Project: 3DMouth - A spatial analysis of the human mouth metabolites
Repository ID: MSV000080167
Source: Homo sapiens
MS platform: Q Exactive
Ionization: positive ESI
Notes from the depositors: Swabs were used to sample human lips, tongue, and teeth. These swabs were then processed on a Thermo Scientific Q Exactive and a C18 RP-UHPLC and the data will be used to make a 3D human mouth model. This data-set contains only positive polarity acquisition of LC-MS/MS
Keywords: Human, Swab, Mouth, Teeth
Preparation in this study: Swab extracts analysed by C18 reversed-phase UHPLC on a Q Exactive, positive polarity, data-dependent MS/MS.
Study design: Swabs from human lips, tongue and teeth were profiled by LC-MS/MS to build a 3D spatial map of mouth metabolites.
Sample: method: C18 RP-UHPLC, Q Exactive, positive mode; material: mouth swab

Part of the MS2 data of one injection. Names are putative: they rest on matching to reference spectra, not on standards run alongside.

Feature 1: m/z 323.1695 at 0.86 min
85.0289: I = 57 (C4H5O2+)
88.0762: I = 17
89.0610: I = 5 (C4H9O2+)
97.0287: I = 32 (C5H5O2+)
101.0611: I = 6 (C5H9O2+)
109.0300: I = 6 (C6H5O2+)
111.0442: I = 31 (C6H7O2+)
112.0508: I = 26
127.0391: I = 17 (C6H7O3+)
129.0548: I = 10 (C6H9O3+)
136.0636: I = 5
145.0494: I = 20 (C6H9O4+)
155.0701: I = 50
163.0622: I = 4 (C6H11O5+)
173.0807: I = 61
174.0870: I = 5
192.0793: I = 4
199.0962: I = 9
217.1069: I = 100
218.1105: I = 13
261.1373: I = 7
279.1495: I = 9
Interpretation: The ion is C14H27O8+. Class: Fatty Acyls. (p = 0.99)

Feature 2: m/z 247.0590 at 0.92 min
85.0296: I = 5 (C4H5O2+)
90.9489: I = 3
100.0773: I = 8 (C5H10NO+)
108.1436: I = 1
111.0454: I = 7 (C6H7O2+)
114.0916: I = 35 (C6H12NO+)
115.0949: I = 13
118.0800: I = 2
118.0862: I = 10
121.1019: I = 1
124.0884: I = 2 (C6H10N3+)
129.0556: I = 2
155.9900: I = 2
158.1191: I = 2
159.1227: I = 3
161.9626: I = 3
175.0066: I = 3
181.0193: I = 3
182.0181: I = 2
183.9824: I = 2
203.0248: I = 3
220.9092: I = 2
221.0341: I = 2
223.9738: I = 2
224.9300: I = 3
224.9694: I = 2
232.0739: I = 2
247.0592: I = 100 (precursor)
Interpretation: The ion is C9H12KN4O2+. This ion alone may not settle the call. (p = 0.93)

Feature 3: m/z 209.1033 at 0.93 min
103.0757: I = 5 (C5H11O2+)
149.0728: I = 28 (C8H9N2O+ loss of CH4N2O)
175.0501: I = 10
187.0479: I = 4
192.0766: I = 100 (C9H10N3O2+ loss of NH3)
193.0826: I = 12
203.9380: I = 7
205.0554: I = 8
205.9305: I = 5
209.1036: I = 5 (precursor)
Interpretation: The ion is C9H13N4O2+. (p = 1.00).
Possible structures (probability): 19% [3-(carbamoylamino)-4-methylphenyl]urea, Cc1ccc(NC(N)=O)cc1NC(N)=O as [M+H]+; 6% [3-(carbamoylamino)-2-methylphenyl]urea, Cc1c(NC(N)=O)cccc1NC(N)=O as [M+H]+; 5% (3-isocyanato-4-methylphenyl)urea, Cc1ccc(NC(N)=O)cc1N=C=O as [M+NH4]+; 70% not listed

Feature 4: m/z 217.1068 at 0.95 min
83.0496: I = 17 (C5H7O+)
89.0601: I = 10 (C4H9O2+)
101.0600: I = 12 (C5H9O2+)
111.0443: I = 51 (C6H7O2+)
127.0753: I = 6 (C7H11O2+ loss of C3H6O3)
129.0547: I = 22 (C6H9O3+ loss of C4H8O2)
155.0701: I = 100
156.0735: I = 11
173.0807: I = 67
174.0839: I = 7
194.9433: I = 10
199.0967: I = 9 (C10H15O4+ loss of H2O)
217.1066: I = 73
Interpretation: The ion is C10H17O5+. May be an in-source fragment. (p = 0.99)

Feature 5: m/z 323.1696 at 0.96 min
85.0289: I = 41 (C4H5O2+)
88.0762: I = 21
89.0611: I = 4 (C4H9O2+)
97.0288: I = 23 (C5H5O2+)
101.0611: I = 6 (C5H9O2+)
111.0443: I = 28 (C6H7O2+)
112.0509: I = 20
127.0391: I = 14 (C6H7O3+)
129.0546: I = 10 (C6H9O3+)
136.0632: I = 6
145.0496: I = 19 (C6H9O4+)
155.0701: I = 47
156.0754: I = 5
173.0807: I = 55
174.0843: I = 7
192.0792: I = 5
199.0995: I = 9
217.1068: I = 100
218.1100: I = 12
261.1375: I = 7
277.1003: I = 6
279.1445: I = 16 (C12H23O7+ loss of C2H4O)
Interpretation: The ion is C14H27O8+. Class: Fatty Acyls. (p = 0.99)

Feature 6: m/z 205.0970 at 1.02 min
118.0652: I = 9 (C8H8N+ loss of C3H5NO2)
132.0808: I = 5 (C9H10N+ loss of C2H3NO2)
144.0807: I = 12 (C10H10N+ loss of CH3NO2)
146.0600: I = 77 (C9H8NO+ loss of C2H5NO)
147.0635: I = 9
159.0916: I = 8 (C10H11N2+ loss of CH2O2)
188.0705: I = 100 (C11H10NO2+ loss of NH3)
189.0741: I = 14
Interpretation: [M+H]+, C11H12N2O2, NC(Cc1c[nH]c2ccccc12)C(=O)O, Tryptophan [level 2] Ambiguous: O=C(O)CNCc1c[nH]c2ccccc12 fits too. (Organoheterocyclic compounds / Indoles and derivatives)

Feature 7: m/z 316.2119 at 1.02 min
81.0707: I = 4 (C6H9+)
84.0819: I = 4 (C5H10N+)
99.0451: I = 4 (C5H7O2+)
102.0916: I = 35 (C5H12NO+)
115.0402: I = 4 (C5H7O3+)
123.0934: I = 11
123.1182: I = 11 (C9H15+)
159.0654: I = 21 (C7H11O4+)
176.0941: I = 22 (C7H14NO4+)
216.1228: I = 83 (C10H18NO4+)
217.1293: I = 13
316.2115: I = 100 (precursor)
Interpretation: Likely formula C16H29NO5 ([M+H]+, ion C16H30NO5+). (p = 0.98).
Possible structures for C16H29NO5 [M+H]+ (probability): 37% COC(=O)CCC(=O)OCCN1C(C)(C)CC(O)CC1(C)C; 4% C=C(CC(=O)OC)OOCCN1C(C)(C)CC(O)CC1(C)C; 3% CC1(C)CC(O)CC(C)(C)N1CCOC(=O)CCCC(=O)O (in silico); 56% not listed

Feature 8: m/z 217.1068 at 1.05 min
83.0497: I = 14 (C5H7O+)
87.0445: I = 4 (C4H7O2+)
89.0602: I = 9 (C4H9O2+)
101.0600: I = 12 (C5H9O2+)
111.0443: I = 49 (C6H7O2+)
112.0477: I = 5
127.0755: I = 6 (C7H11O2+ loss of C3H6O3)
129.0547: I = 24 (C6H9O3+ loss of C4H8O2)
155.0702: I = 100
156.0735: I = 11
173.0807: I = 73
174.0843: I = 8
194.9434: I = 13
199.0963: I = 8 (C10H15O4+ loss of H2O)
217.1066: I = 75
Interpretation: The ion is C10H17O5+. May be an in-source fragment. (p = 0.99)

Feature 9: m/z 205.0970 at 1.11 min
118.0652: I = 9 (C8H8N+ loss of C3H5NO2)
132.0807: I = 5 (C9H10N+ loss of C2H3NO2)
144.0807: I = 14 (C10H10N+ loss of CH3NO2)
146.0599: I = 75 (C9H8NO+ loss of C2H5NO)
147.0635: I = 9
159.0914: I = 8 (C10H11N2+ loss of CH2O2)
170.0600: I = 4 (C11H8NO+ loss of H2O + NH3)
188.0704: I = 100 (C11H10NO2+ loss of NH3)
189.0740: I = 15
Interpretation: Putatively Tryptophan (C11H12N2O2, [M+H]+): NC(Cc1c[nH]c2ccccc12)C(=O)O Ambiguous: O=C(O)CNCc1c[nH]c2ccccc12 fits too. Compound class: Indoles and derivatives.

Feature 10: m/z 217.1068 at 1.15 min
83.0496: I = 17 (C5H7O+)
89.0601: I = 9 (C4H9O2+)
101.0600: I = 14 (C5H9O2+)
111.0442: I = 53 (C6H7O2+)
127.0756: I = 6 (C7H11O2+ loss of C3H6O3)
129.0546: I = 23 (C6H9O3+ loss of C4H8O2)
155.0701: I = 100
156.0736: I = 13
173.0807: I = 69
174.0840: I = 7
194.9432: I = 15
199.0964: I = 8 (C10H15O4+ loss of H2O)
217.1066: I = 77
Interpretation: The ion is C10H17O5+. May be an in-source fragment. (p = 0.99)

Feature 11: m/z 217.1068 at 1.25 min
83.0496: I = 15 (C5H7O+)
89.0601: I = 8 (C4H9O2+)
101.0600: I = 12 (C5H9O2+)
111.0442: I = 47 (C6H7O2+)
112.0476: I = 4
127.0753: I = 6 (C7H11O2+ loss of C3H6O3)
129.0546: I = 22 (C6H9O3+ loss of C4H8O2)
155.0701: I = 100
156.0736: I = 11
173.0807: I = 69
174.0839: I = 7
194.9432: I = 17
199.0966: I = 7 (C10H15O4+ loss of H2O)
217.1066: I = 71
Interpretation: The ion is C10H17O5+. (p = 0.99)

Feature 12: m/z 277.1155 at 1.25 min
87.0451: I = 1 (C4H7O2+)
88.0768: I = 2 (C4H10NO+)
100.0767: I = 2 (C5H10NO+)
102.0327: I = 1
111.0454: I = 2 (C6H7O2+)
128.0716: I = 1 (C6H10NO2+)
129.0551: I = 2 (C6H9O3+)
130.0872: I = 1 (C6H12NO2+)
134.1424: I = 1
136.0629: I = 2
146.0279: I = 1
149.0253: I = 14 (C8H5O3+)
155.0721: I = 5
172.0981: I = 1 (C8H14NO3+)
173.0831: I = 10
174.1140: I = 2 (C8H16NO3+)
192.0803: I = 1
217.1094: I = 2
219.0578: I = 1
253.8826: I = 2
254.9139: I = 5
255.9146: I = 1
261.1365: I = 2
272.9260: I = 2
277.1153: I = 100 (precursor)
Interpretation: Likely formula C12H18N2O4 ([M+Na]+, ion C12H18N2NaO4+). Class: Benzene and substituted derivatives. This ion alone may not settle the call. (p = 0.91)

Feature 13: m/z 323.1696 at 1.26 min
83.0504: I = 5 (C5H7O+)
85.0297: I = 13 (C4H5O2+)
97.0289: I = 10 (C5H5O2+)
101.0613: I = 5 (C5H9O2+)
111.0443: I = 31 (C6H7O2+)
112.0510: I = 7
127.0405: I = 5 (C6H7O3+)
129.0546: I = 11 (C6H9O3+)
145.0512: I = 5 (C6H9O4+)
155.0701: I = 51
156.0757: I = 5
173.0807: I = 60
174.0866: I = 6
199.0962: I = 8
217.1068: I = 100
218.1105: I = 12
261.1369: I = 6 (C12H21O6+ loss of C2H6O2)
Interpretation: The ion is C14H27O8+. Class: Fatty Acyls. (p = 0.98)

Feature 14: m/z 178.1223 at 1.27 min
88.0229: I = 3
91.0546: I = 16 (C7H7+ loss of C4H9NO)
108.0821: I = 4 (C7H10N+ loss of C4H6O)
119.0493: I = 51 (C8H7O+ loss of C3H9N)
120.0524: I = 5
132.1034: I = 3
149.0724: I = 2
151.0769: I = 2
154.9416: I = 7
155.9745: I = 8
161.0727: I = 4
172.9522: I = 33
174.9849: I = 13
178.1249: I = 100 (precursor)
Interpretation: The ion is C11H16NO+. (p = 1.00)

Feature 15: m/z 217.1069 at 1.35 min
83.0497: I = 13 (C5H7O+)
87.0447: I = 4 (C4H7O2+)
89.0237: I = 4 (C3H5O3+)
89.0601: I = 9 (C4H9O2+)
101.0600: I = 13 (C5H9O2+)
111.0443: I = 49 (C6H7O2+)
112.0476: I = 4
127.0757: I = 4 (C7H11O2+ loss of C3H6O3)
129.0547: I = 22 (C6H9O3+ loss of C4H8O2)
155.0701: I = 100
156.0735: I = 9
173.0807: I = 74
174.0842: I = 8
194.9434: I = 18
199.0965: I = 7 (C10H15O4+ loss of H2O)
217.1067: I = 75
Interpretation: The ion is C10H17O5+. (p = 0.99)

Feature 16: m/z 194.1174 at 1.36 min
89.0601: I = 9
107.0507: I = 4 (C7H7O+ loss of C4H9NO)
109.9601: I = 2
133.0874: I = 2
135.0440: I = 53 (C8H7O2+ loss of C3H9N)
136.0474: I = 5
141.9719: I = 3
142.9802: I = 3
149.0729: I = 3
149.1091: I = 3
170.9160: I = 3
170.9731: I = 6
172.9520: I = 5
177.0661: I = 6
177.1020: I = 25
188.9244: I = 14
194.1174: I = 100 (precursor)
Interpretation: The ion is C11H16NO2+. (p = 0.98)

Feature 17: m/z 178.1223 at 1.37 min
88.0229: I = 2
91.0547: I = 13 (C7H7+ loss of C4H9NO)
96.0458: I = 2 (C5H6NO+ loss of C6H10)
108.0812: I = 4 (C7H10N+ loss of C4H6O)
119.0493: I = 45 (C8H7O+ loss of C3H9N)
120.0540: I = 3
121.0662: I = 2 (C8H9O+ loss of C3H7N)
132.1036: I = 2
137.0723: I = 3
154.9435: I = 3
155.9746: I = 5
161.0730: I = 2
163.0520: I = 2
172.9523: I = 19
174.9848: I = 13
178.1224: I = 100 (precursor)
Interpretation: The ion is C11H16NO+. (p = 1.00)

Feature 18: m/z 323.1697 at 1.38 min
83.0504: I = 6 (C5H7O+)
85.0297: I = 9 (C4H5O2+)
89.0610: I = 5 (C4H9O2+)
97.0298: I = 5 (C5H5O2+)
101.0611: I = 5 (C5H9O2+)
111.0443: I = 28 (C6H7O2+)
112.0518: I = 6
129.0549: I = 9 (C6H9O3+)
155.0700: I = 54
156.0757: I = 5
173.0806: I = 59
174.0865: I = 6
199.0963: I = 8
217.1068: I = 100
218.1139: I = 12
261.1326: I = 8 (C12H21O6+ loss of C2H6O2)
Interpretation: The ion is C14H27O8+. Class: Fatty Acyls. (p = 0.98)
